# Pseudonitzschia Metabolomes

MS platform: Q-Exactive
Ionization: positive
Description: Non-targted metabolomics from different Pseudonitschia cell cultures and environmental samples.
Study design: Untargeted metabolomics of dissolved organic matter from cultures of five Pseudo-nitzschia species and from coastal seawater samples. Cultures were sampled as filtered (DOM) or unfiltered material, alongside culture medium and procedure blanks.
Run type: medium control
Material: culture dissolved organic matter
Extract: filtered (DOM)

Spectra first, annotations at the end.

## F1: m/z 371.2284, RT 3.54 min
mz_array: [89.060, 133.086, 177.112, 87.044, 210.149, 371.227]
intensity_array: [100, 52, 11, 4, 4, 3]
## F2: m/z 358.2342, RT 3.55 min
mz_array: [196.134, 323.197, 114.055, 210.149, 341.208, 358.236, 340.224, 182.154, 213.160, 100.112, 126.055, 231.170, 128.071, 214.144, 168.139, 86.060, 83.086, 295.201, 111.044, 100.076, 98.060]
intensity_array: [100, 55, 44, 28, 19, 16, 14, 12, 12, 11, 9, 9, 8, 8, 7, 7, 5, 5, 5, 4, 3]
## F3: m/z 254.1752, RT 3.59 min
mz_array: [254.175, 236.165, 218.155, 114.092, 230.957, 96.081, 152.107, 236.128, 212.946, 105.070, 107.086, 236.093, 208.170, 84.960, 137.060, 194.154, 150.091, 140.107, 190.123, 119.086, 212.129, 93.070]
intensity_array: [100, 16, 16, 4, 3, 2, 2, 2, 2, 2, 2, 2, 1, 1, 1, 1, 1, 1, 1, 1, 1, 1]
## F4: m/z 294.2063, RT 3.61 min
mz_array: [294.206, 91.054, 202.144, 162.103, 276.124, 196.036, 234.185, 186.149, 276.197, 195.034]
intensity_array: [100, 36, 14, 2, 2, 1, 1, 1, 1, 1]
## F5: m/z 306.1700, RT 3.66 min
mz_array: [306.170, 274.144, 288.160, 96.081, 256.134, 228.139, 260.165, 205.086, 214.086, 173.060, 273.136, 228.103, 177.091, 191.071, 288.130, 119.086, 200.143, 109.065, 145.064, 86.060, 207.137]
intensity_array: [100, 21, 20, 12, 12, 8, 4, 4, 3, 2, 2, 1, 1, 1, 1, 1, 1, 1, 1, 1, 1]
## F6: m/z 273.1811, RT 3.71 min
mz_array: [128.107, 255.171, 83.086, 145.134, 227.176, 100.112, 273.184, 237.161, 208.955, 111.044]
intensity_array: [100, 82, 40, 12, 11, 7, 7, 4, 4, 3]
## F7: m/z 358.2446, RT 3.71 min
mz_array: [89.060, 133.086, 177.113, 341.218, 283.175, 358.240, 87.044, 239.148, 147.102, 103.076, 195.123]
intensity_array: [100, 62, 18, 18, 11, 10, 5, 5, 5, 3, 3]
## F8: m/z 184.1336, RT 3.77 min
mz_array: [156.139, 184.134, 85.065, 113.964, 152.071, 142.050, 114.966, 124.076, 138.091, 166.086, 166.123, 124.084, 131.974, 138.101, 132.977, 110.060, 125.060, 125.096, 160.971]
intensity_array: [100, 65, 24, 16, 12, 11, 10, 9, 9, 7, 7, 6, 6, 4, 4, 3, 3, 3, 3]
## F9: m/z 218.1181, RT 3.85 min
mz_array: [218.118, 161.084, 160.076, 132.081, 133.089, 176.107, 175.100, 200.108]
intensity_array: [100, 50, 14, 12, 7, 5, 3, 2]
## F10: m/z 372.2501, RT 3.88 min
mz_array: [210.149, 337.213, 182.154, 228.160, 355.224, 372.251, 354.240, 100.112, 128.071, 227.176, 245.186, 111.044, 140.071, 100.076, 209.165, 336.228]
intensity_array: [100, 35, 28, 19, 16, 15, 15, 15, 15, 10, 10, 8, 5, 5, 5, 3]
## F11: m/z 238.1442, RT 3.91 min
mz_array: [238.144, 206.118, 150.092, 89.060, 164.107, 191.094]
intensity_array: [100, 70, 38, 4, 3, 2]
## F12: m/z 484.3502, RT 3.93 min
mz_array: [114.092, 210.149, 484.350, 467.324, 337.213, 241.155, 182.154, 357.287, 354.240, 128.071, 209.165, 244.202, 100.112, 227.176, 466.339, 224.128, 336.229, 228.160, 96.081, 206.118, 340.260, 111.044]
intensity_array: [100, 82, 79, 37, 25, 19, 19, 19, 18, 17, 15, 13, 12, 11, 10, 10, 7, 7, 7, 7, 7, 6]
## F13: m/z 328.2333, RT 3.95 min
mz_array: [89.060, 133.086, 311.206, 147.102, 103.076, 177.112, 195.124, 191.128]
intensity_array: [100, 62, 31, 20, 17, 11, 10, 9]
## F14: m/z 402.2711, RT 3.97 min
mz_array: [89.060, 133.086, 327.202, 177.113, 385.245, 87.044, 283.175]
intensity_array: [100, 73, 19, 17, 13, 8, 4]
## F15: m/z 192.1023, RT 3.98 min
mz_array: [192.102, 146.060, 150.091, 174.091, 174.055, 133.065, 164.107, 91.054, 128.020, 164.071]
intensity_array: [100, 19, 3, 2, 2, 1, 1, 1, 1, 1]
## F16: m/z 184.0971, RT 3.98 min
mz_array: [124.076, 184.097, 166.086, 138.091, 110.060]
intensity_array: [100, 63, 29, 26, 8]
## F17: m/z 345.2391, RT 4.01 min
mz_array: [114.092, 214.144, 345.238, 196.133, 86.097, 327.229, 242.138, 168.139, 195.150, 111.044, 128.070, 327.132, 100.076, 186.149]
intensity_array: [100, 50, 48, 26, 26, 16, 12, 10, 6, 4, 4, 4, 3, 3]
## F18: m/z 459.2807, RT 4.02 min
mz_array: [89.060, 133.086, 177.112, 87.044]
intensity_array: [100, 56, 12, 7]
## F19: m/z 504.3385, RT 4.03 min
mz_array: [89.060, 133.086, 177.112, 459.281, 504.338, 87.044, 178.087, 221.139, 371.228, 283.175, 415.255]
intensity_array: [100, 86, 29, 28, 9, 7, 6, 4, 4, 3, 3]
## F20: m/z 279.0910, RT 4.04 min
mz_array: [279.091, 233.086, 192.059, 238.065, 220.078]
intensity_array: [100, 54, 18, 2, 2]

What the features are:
F1 (371.2284): C16H34O9, seen as [M+H]+; assigned to Octaethylene glycol, OCCOCCOCCOCCOCCOCCOCCOCCO.
Candidates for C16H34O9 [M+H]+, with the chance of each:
- 92% Octaethylene glycol, OCCOCCOCCOCCOCCOCCOCCOCCO
- 8% not listed
Peaks:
- 87.044 = C4H7O2+
- 89.060 = C4H9O2+ (*CCOCCO)
- 133.086 = C6H13O3+ (*CCOCCOCCO)
- 177.112 = C8H17O4+ (*CCOCCOCCOCCO)
- 371.227 = precursor
F2 (358.2342): Ion C17H32N3O5+, likely [M+H]+ of C17H31N3O5; structure open.
Peaks:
- 83.086 = C6H11+
- 86.060 = C4H8NO+
- 100.076 = C5H10NO+
- 100.112 = C6H14N+
- 111.044 = C6H7O2+
- 114.055 = C5H8NO2+
- 126.055 = C6H8NO2+
- 128.071 = C6H10NO2+
- 168.139 = C10H18NO+ (C7H14N2O4 lost)
- 182.154 = C11H20NO+ (C6H12N2O4 lost)
- 196.134 = C11H18NO2+ (C6H14N2O3 lost)
- 210.149 = C12H20NO2+ (C5H12N2O3 lost)
- 213.160 = C11H21N2O2+ (C6H11NO3 lost)
- 214.144 = C11H20NO3+ (C6H12N2O2 lost)
- 231.170 = C11H23N2O3+ (C6H9NO2 lost)
- 295.201 = C16H27N2O3+ (CH5NO2 lost)
- 323.197 = C17H27N2O4+ (H2O + NH3 lost)
- 340.224 = C17H30N3O4+ (H2O lost)
- 341.208 = C17H29N2O5+ (NH3 lost)
- 358.236 = precursor
F3 (254.1752): Ion C14H24NO3+, likely [M+H]+ of C14H23NO3; structure open.
Peaks:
- 93.070 = C7H9+ (C7H15NO3 lost)
- 96.081 = C6H10N+ (C8H14O3 lost)
- 105.070 = C8H9+ (C6H15NO3 lost)
- 107.086 = C8H11+ (C6H13NO3 lost)
- 114.092 = C6H12NO+ (C8H12O2 lost)
- 119.086 = C9H11+ (C5H13NO3 lost)
- 137.060 = C8H9O2+ (C6H15NO lost)
- 140.107 = C8H14NO+ (C6H10O2 lost)
- 150.091 = C9H12NO+ (C5H12O2 lost)
- 152.107 = C9H14NO+ (C5H10O2 lost)
- 190.123 = C12H16NO+ (C2H8O2 lost)
- 194.154 = C12H20NO+ (C2H4O2 lost)
- 208.170 = C13H22NO+ (CH2O2 lost)
- 212.129 = C11H18NO3+ (C3H6 lost)
- 218.155 = C14H20NO+ (2 H2O lost)
- 236.165 = C14H22NO2+ (H2O lost)
- 254.175 = precursor
F4 (294.2063): Tentative composition C17H28NO3+.
Peaks:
- 91.054 = C7H7+
- 202.144 = C10H20NO3+ (C7H8 lost)
- 294.206 = precursor
F5 (306.1700): Ion C17H24NO4+, likely [M+H]+ of C17H23NO4; structure open.
Peaks:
- 96.081 = C6H10N+
- 119.086 = C9H11+ (C8H13NO4 lost)
- 173.060 = C11H9O2+ (C6H15NO2 lost)
- 177.091 = C11H13O2+ (C6H11NO2 lost)
- 191.071 = C11H11O3+ (C6H13NO lost)
- 200.143 = C14H18N+ (C3H6O4 lost)
- 205.086 = C12H13O3+ (C5H11NO lost)
- 228.139 = C15H18NO+ (C2H6O3 lost)
- 256.134 = C16H18NO2+ (CH6O2 lost)
- 260.165 = C16H22NO2+ (CH2O2 lost)
- 274.144 = C16H20NO3+ (CH4O lost)
- 288.160 = C17H22NO3+ (H2O lost)
- 306.170 = precursor
F6 (273.1811): Ion C13H25N2O4+, likely [M+H]+ of C13H24N2O4; structure open.
Peaks:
- 83.086 = C6H11+ (C7H14N2O4 lost)
- 100.112 = C6H14N+ (C7H11NO4 lost)
- 128.107 = C7H14NO+ (C6H11NO3 lost)
- 145.134 = C7H17N2O+ (C6H8O3 lost)
- 227.176 = C12H23N2O2+ (CH2O2 lost)
- 255.171 = C13H23N2O3+ (H2O lost)
- 273.184 = precursor
F7 (358.2446): Ion C15H36NO8+, likely [M+NH4]+ of C15H32O8; structure open.
Candidates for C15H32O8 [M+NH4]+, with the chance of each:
- 30% COCCOCCOCCOCCOCCOCCOCCO
- 19% OCCCOCCOCCOCCOCCOCCOCCO
- 17% CC(O)COCCOCCOCCOCCOCCOCCO
- 3% CC(CO)OCCOCCOCCOCCOCCOCCO (in silico)
- 31% not listed
Peaks:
- 87.044 = C4H7O2+
- 89.060 = C4H9O2+
- 133.086 = C6H13O3+
- 147.102 = C7H15O3+
- 177.113 = C8H17O4+ (C7H19NO4 lost)
- 239.148 = C10H23O6+ (C5H13NO2 lost)
- 283.175 = C12H27O7+ (C3H9NO lost)
- 341.218 = C15H33O8+ (NH3 lost)
- 358.240 = precursor
F8 (184.1336): Composition C10H18NO2+; not identified further.
Peaks:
- 85.065 = C5H9O+ (C5H9NO lost)
- 124.076 = C7H10NO+ (C3H8O lost)
- 138.091 = C8H12NO+ (C2H6O lost)
- 156.139 = C9H18NO+ (CO lost)
- 166.123 = C10H16NO+ (H2O lost)
- 184.134 = precursor
F9 (218.1181): Composition C13H16NO2+; not identified further.
Peaks:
- 132.081 = C9H10N+ (C4H6O2 lost)
- 133.089 = C9H11N+•
- 160.076 = C10H10NO+ (C3H6O lost)
- 161.084 = C10H11NO+•
- 176.107 = C11H14NO+ (C2H2O lost)
- 218.118 = precursor
F10 (372.2501): Composition C18H34N3O5+; not identified further.
Peaks:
- 100.076 = C5H10NO+
- 100.112 = C6H14N+
- 111.044 = C6H7O2+
- 128.071 = C6H10NO2+
- 140.071 = C7H10NO2+
- 182.154 = C11H20NO+ (C7H14N2O4 lost)
- 209.165 = C12H21N2O+ (C6H13NO4 lost)
- 210.149 = C12H20NO2+ (C6H14N2O3 lost)
- 227.176 = C12H23N2O2+ (C6H11NO3 lost)
- 228.160 = C12H22NO3+ (C6H12N2O2 lost)
- 245.186 = C12H25N2O3+ (C6H9NO2 lost)
- 337.213 = C18H29N2O4+ (H2O + NH3 lost)
- 354.240 = C18H32N3O4+ (H2O lost)
- 355.224 = C18H31N2O5+ (NH3 lost)
- 372.251 = precursor
F11 (238.1442): Composition C13H20NO3+; not identified further.
Peaks:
- 150.092 = C9H12NO+ (C4H8O2 lost)
- 206.118 = C12H16NO2+ (CH4O lost)
- 238.144 = precursor
F12 (484.3502): Ion C24H46N5O5+, likely [M+H]+ of C24H45N5O5; structure open.
Peaks:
- 96.081 = C6H10N+
- 100.112 = C6H14N+
- 111.044 = C6H7O2+
- 114.092 = C6H12NO+
- 128.071 = C6H10NO2+
- 182.154 = C11H20NO+
- 206.118 = C12H16NO2+
- 209.165 = C12H21N2O+
- 210.149 = C12H20NO2+
- 224.128 = C12H18NO3+
- 227.176 = C12H23N2O2+
- 228.160 = C12H22NO3+
- 241.155 = C12H21N2O3+
- 244.202 = C12H26N3O2+
- 336.229 = C18H30N3O3+ (C6H16N2O2 lost)
- 337.213 = C18H29N2O4+ (C6H17N3O lost)
- 340.260 = C18H34N3O3+ (C6H12N2O2 lost)
- 354.240 = C18H32N3O4+ (C6H14N2O lost)
- 357.287 = C18H37N4O3+ (C6H9NO2 lost)
- 466.339 = C24H44N5O4+ (H2O lost)
- 467.324 = C24H43N4O5+ (NH3 lost)
- 484.350 = precursor
F13 (328.2333): Ion C14H34NO7+, likely [M+NH4]+ of C14H30O7; structure open.
Candidates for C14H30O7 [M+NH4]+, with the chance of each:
- 10% OCCCOCCOCCOCCOCCOCCCO
- 5% OCCCOCCCOCCOCCOCCOCCO (in silico)
- 4% CC(O)COC(C)COCCOCCOCCOCCO (in silico)
- 81% not listed
Peaks:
- 89.060 = C4H9O2+
- 103.076 = C5H11O2+
- 133.086 = C6H13O3+ (C8H21NO4 lost)
- 147.102 = C7H15O3+ (C7H19NO4 lost)
- 177.112 = C8H17O4+ (C6H17NO3 lost)
- 195.124 = C8H19O5+ (C6H15NO2 lost)
- 311.206 = C14H31O7+ (NH3 lost)
F14 (402.2711): Ion C17H40NO9+, likely [M+NH4]+ of C17H36O9; structure open.
Candidates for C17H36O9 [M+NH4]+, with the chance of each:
- 23% COCCOCCOCCOCCOCCOCCOCCOCCO
- 6% OCCOCCOCCOCCCOCCOCCOCCOCCO (in silico)
- 3% OCCOCCOCCCOCCOCCOCCOCCOCCO (in silico)
- 68% not listed
Peaks:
- 87.044 = C4H7O2+
- 89.060 = C4H9O2+
- 133.086 = C6H13O3+
- 177.113 = C8H17O4+
- 327.202 = C14H31O8+ (C3H9NO lost)
- 385.245 = C17H37O9+ (NH3 lost)
F15 (192.1023): Composition C11H14NO2+; not identified further.
Peaks:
- 91.054 = C7H7+ (C4H7NO2 lost)
- 133.065 = C9H9O+ (C2H5NO lost)
- 146.060 = C9H8NO+ (C2H6O lost)
- 150.091 = C9H12NO+ (C2H2O lost)
- 164.107 = C10H14NO+ (CO lost)
- 174.091 = C11H12NO+ (H2O lost)
- 192.102 = precursor
F16 (184.0971): Composition C9H14NO3+; not identified further.
Peaks:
- 110.060 = C6H8NO+ (C3H6O2 lost)
- 124.076 = C7H10NO+ (C2H4O2 lost)
- 138.091 = C8H12NO+ (CH2O2 lost)
- 166.086 = C9H12NO2+ (H2O lost)
- 184.097 = precursor
F17 (345.2391): Ion C17H33N2O5+, likely [M+H]+ of C17H32N2O5; structure open.
Peaks:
- 86.097 = C5H12N+
- 114.092 = C6H12NO+
- 168.139 = C10H18NO+ (C7H15NO4 lost)
- 195.150 = C11H19N2O+ (C6H14O4 lost)
- 196.133 = C11H18NO2+ (C6H15NO3 lost)
- 214.144 = C11H20NO3+ (C6H13NO2 lost)
- 327.229 = C17H31N2O4+ (H2O lost)
- 345.238 = precursor
F18 (459.2807): C20H42O11, seen as [M+H]+; assigned to decaethylene glycol, OCCOCCOCCOCCOCCOCCOCCOCCOCCOCCO.
Candidates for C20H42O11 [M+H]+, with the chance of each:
- 92% decaethylene glycol, OCCOCCOCCOCCOCCOCCOCCOCCOCCOCCO
- 8% not listed
Peaks:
- 87.044 = C4H7O2+
- 89.060 = C4H9O2+ (*CCOCCO)
- 133.086 = C6H13O3+ (*CCOCCOCCO)
- 177.112 = C8H17O4+ (*CCOCCOCCOCCO)
F19 (504.3385): Ion C22H50NO11+, likely [M+NH4]+ of C22H46O11; structure open.
Candidates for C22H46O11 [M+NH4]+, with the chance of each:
- 56% CCOCCOCCOCCOCCOCCOCCOCCOCCOCCOCCO
- 3% OCCOCCOCCOCCOCCCCOCCOCCOCCOCCOCCO
- 41% not listed
Peaks:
- 87.044 = C4H7O2+
- 89.060 = C4H9O2+
- 133.086 = C6H13O3+
- 177.112 = C8H17O4+
- 178.087 = C10H12NO2+
- 221.139 = C10H21O5+
- 459.281 = C20H43O11+ (C2H7N lost)
- 504.338 = precursor
F20 (279.0910): Ion C12H15N4O2S+, likely [M+H]+ of C12H14N4O2S; structure open.
Peaks:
- 192.059 = C9H10N3S+ (C3H5NO2 lost)
- 233.086 = C11H13N4S+ (CH2O2 lost)
- 238.065 = C10H12N3O2S+ (C2H3N lost)
- 279.091 = precursor
